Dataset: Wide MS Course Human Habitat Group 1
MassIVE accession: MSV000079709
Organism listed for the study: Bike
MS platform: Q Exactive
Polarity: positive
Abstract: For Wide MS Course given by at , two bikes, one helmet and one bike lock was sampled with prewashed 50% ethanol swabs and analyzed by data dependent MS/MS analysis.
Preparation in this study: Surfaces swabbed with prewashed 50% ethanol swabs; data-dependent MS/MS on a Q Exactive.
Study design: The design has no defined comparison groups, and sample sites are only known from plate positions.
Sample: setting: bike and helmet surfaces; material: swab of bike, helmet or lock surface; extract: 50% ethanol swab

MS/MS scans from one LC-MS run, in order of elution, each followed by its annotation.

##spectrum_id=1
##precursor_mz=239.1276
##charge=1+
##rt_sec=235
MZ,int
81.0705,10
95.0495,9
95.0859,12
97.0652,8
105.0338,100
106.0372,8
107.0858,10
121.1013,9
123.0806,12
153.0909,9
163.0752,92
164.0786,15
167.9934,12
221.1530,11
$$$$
Ion C13H19O4+, likely [M+H]+ of C13H18O4; structure open.

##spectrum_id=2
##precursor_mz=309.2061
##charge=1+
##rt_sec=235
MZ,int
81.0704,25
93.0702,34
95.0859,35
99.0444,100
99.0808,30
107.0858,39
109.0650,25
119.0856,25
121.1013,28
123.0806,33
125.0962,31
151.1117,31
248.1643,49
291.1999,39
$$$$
Peaks explained: 107.0858 C8H11+, 99.0444 C5H7O2+, 95.0859 C7H11+, 93.0702 C7H9+. Ion formula C18H29O4+; adduct and structure open.

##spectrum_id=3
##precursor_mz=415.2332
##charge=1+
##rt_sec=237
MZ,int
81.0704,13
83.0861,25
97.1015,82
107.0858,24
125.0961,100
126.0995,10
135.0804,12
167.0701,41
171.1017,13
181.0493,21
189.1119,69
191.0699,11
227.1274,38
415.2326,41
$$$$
Fragments: 227.1274 C12H19O4+, 189.1119 C9H17O4+, 167.0701 C9H11O3+, 107.0858 C8H11+, 97.1015 C7H13+, 83.0861 C6H11+. Ion formula C21H35O8+; adduct and structure open.

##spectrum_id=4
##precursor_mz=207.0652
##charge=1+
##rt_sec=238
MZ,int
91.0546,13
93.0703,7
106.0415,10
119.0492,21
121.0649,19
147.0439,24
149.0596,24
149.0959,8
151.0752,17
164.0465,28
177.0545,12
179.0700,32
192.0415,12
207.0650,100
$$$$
Ion formula C11H11O4+; adduct and structure open.

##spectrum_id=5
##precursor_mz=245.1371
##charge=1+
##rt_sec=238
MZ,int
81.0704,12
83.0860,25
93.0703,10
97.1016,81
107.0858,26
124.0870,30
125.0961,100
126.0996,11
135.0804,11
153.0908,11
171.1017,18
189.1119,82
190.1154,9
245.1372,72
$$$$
Ion formula probably C12H21O5+.

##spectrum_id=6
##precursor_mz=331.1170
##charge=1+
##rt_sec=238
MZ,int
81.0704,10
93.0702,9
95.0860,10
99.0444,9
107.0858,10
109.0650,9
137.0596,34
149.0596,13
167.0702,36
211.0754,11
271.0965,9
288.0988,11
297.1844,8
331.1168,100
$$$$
Ion C18H19O6+, likely [M+H]+ of C18H18O6; structure open.

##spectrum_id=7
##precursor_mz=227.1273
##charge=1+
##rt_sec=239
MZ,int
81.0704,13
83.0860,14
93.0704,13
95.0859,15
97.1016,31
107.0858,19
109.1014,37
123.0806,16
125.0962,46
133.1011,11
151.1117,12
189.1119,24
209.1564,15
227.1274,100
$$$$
Ion formula C12H19O4+; adduct and structure open. Possibly formed in the source.

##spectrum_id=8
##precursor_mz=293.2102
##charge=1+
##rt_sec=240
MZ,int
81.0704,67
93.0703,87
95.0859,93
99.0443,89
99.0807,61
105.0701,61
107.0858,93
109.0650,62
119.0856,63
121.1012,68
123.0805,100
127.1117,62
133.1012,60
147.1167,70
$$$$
Ion formula C18H29O3+; adduct and structure open.

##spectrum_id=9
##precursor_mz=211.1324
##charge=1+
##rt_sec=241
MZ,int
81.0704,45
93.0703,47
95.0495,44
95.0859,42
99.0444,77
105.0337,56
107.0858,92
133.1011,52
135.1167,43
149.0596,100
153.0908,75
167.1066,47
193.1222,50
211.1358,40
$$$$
Ion formula C12H19O3+; adduct and structure open.

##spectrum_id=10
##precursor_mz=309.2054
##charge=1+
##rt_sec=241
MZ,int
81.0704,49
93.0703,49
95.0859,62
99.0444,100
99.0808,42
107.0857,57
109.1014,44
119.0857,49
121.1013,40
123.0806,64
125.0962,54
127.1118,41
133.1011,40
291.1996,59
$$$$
Ion formula C18H29O4+; adduct and structure open.

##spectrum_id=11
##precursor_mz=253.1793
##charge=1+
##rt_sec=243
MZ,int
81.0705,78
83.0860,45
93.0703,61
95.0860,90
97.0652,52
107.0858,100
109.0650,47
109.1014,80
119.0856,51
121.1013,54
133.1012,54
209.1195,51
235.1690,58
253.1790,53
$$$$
Assigned ions: 109.1014 C8H13+, 107.0858 C8H11+, 95.0860 C7H11+, 81.0705 C6H9+. Ion C15H25O3+, likely [M+H]+ of C15H24O3; structure open.

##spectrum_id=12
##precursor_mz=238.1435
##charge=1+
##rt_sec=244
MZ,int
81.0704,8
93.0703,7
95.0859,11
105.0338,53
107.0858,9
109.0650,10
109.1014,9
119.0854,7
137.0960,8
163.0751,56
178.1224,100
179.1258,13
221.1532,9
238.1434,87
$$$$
Peaks explained: 178.1224 C11H16NO+, 163.0751 C10H11O2+, 105.0338 C7H5O+. Ion formula C13H20NO3+; adduct and structure open.

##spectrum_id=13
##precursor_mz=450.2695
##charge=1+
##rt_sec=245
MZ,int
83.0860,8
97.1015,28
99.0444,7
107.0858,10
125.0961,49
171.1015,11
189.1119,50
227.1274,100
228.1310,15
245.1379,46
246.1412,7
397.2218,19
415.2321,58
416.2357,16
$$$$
Ion formula probably C21H40NO9+.

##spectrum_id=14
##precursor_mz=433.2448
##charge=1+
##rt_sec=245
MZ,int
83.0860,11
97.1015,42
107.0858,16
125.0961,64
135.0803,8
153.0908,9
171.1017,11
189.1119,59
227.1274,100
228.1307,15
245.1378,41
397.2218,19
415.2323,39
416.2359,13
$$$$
Ion formula probably C21H37O9+.

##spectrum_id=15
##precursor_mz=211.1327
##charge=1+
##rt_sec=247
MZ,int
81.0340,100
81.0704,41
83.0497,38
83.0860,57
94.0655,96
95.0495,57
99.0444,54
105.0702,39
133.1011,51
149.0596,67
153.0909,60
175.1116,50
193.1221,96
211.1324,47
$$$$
Assigned ions: 193.1221 C12H17O2+, 153.0909 C9H13O2+, 149.0596 C9H9O2+, 81.0340 C5H5O+. Ion C12H19O3+, likely [M+H]+ of C12H18O3; structure open.

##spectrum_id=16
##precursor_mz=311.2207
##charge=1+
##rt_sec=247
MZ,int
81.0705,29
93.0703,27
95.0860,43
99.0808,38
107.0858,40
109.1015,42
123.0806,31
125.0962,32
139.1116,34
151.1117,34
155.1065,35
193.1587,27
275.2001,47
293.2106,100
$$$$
Ion formula C18H31O4+; adduct and structure open.

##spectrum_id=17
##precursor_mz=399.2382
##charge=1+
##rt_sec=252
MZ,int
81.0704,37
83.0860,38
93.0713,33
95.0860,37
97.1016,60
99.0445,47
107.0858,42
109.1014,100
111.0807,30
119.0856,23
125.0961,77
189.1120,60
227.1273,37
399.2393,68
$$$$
Ion formula C21H35O7+; adduct and structure open.

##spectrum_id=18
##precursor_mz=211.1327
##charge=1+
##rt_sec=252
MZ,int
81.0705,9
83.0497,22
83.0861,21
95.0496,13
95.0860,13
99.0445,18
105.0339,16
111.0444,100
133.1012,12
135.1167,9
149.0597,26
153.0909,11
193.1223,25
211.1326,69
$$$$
Ion formula C12H19O3+; adduct and structure open.

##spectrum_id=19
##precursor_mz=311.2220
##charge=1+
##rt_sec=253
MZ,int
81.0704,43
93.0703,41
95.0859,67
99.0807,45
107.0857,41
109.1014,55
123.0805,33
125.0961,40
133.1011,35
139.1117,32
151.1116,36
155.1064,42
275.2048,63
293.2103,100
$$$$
Ion formula C18H31O4+; adduct and structure open. Likely class: Fatty Acyls.

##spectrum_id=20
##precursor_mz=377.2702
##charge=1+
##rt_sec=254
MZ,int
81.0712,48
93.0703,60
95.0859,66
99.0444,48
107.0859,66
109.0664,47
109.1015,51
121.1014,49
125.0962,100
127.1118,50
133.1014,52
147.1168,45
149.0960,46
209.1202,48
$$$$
Peaks explained: 107.0859 C8H11+, 95.0859 C7H11+. Level 4: C23H37O4+.

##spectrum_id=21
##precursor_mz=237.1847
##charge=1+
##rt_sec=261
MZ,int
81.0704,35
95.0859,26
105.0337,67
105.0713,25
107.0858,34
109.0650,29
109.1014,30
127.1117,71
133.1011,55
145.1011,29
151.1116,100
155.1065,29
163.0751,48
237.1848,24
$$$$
Ion formula C15H25O2+; adduct and structure open.

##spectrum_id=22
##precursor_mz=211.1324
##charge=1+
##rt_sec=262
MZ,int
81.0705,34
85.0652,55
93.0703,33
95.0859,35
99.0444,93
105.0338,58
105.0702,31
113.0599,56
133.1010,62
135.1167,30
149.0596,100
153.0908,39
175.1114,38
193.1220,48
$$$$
Ion formula C12H19O3+; adduct and structure open.

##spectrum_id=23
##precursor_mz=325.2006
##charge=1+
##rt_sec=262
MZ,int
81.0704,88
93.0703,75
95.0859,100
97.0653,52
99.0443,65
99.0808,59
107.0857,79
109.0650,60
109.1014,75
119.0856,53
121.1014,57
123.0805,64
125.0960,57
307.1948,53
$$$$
Ion C18H29O5+, likely [M+H]+ of C18H28O5; structure open.
Structure candidates for C18H28O5 [M+H]+, most likely first: Hymeglusin, CC(=CC(=O)O)C=C(C)CC(C)CCCCC1OC(=O)C1CO (9%) | CC12CC3OCCCC3OC1CC1OC3CCCOC3CC1O2 (5%) | something else (86%)

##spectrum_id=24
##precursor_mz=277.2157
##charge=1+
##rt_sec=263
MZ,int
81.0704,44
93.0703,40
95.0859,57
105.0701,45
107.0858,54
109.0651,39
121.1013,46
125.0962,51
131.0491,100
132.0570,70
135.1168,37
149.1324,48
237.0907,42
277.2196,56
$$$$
Peaks explained: 131.0491 C9H7O+, 95.0859 C7H11+. Ion formula C18H29O2+; adduct and structure open.

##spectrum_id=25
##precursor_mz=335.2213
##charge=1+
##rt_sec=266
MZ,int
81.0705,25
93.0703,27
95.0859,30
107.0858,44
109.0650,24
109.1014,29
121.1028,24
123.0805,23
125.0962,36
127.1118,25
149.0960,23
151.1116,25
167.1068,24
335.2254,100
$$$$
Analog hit: FA 18:3;O2 | [M+H-H2O]+ | delta +42.0106 | +C2H2O. Ion formula C20H31O4+. The link is tentative.

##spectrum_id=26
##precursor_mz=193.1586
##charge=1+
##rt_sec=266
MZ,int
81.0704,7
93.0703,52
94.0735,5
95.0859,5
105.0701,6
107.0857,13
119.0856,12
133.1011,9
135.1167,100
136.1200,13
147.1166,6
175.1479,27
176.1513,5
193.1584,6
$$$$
Ion C13H21O+, likely [M+H]+ of C13H20O; structure open.
Structure candidates for C13H20O [M+H]+, most likely first: Ionone, CC(=O)C=CC1C(C)=CCCC1(C)C (10%) | 1-(3-methyl-6-prop-1-en-2-ylcyclohex-2-en-1-yl)propan-2-one, C=C(C)C1CCC(C)=CC1CC(C)=O (5%) | pseudoionone, CC(=O)C=CC=C(C)CCC=C(C)C (4%) | something else (81%)

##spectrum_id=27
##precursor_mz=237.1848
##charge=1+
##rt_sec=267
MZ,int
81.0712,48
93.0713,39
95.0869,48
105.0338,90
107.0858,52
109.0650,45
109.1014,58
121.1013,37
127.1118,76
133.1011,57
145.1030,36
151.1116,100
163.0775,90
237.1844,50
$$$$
Fragment formulas: 151.1116 C10H15O+, 127.1118 C8H15O+, 105.0338 C7H5O+. Ion formula C15H25O2+; adduct and structure open.

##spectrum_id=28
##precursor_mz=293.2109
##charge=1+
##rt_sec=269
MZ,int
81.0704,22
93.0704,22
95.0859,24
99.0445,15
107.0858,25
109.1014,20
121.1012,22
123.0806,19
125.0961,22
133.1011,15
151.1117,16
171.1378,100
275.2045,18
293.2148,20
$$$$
Peaks explained: 171.1378 C10H19O2+, 107.0858 C8H11+. Ion formula C18H29O3+; adduct and structure open.

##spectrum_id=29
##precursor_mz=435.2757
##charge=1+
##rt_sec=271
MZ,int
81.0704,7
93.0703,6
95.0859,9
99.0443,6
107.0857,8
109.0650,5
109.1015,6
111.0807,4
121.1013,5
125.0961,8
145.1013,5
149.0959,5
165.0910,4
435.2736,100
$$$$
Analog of 5-[5-(acetyloxymethyl)-1,2,4a-trimethyl-7-oxo-3,4,8,8a-tetrahydro-2H-naphthalen-1-yl]-3-methylpentanoic acid (CC(=O)OCC1=CC(=O)CC2C1(C)CCC(C)C2(C)CCC(C)CC(=O)O); mass difference +56.0262, +C3H4O. Formula C25H38O6, [M+H]+. The link is tentative.

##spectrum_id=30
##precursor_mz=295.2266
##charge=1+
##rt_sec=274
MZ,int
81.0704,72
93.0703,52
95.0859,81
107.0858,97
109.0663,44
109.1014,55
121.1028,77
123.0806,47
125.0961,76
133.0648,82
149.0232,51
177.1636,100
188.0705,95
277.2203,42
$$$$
Ion C18H31O3+, likely [M+H]+ of C18H30O3; structure open.

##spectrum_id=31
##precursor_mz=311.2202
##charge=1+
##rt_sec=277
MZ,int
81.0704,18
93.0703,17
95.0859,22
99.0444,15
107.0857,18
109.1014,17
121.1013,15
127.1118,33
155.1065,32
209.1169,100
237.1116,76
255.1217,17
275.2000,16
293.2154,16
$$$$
Ion formula C18H31O4+; adduct and structure open.

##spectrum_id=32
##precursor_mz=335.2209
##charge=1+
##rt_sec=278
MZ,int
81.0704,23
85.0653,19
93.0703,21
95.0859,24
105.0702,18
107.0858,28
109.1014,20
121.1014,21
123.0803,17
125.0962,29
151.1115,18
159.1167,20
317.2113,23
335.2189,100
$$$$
Assigned ions: 107.0858 C8H11+, 95.0859 C7H11+, 81.0704 C6H9+. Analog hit: FA 18:2;O3 | [M+H-2H2O]+ | delta +42.0106 | +C2H2O. Ion formula C20H31O4+. The link is tentative.

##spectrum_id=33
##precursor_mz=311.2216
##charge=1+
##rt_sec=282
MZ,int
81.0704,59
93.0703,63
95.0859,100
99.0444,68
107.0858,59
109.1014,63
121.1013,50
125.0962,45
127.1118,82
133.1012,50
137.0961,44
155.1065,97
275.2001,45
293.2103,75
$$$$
Main product ions: 155.1065 C9H15O2+, 95.0859 C7H11+. Ion formula C18H31O4+; adduct and structure open.
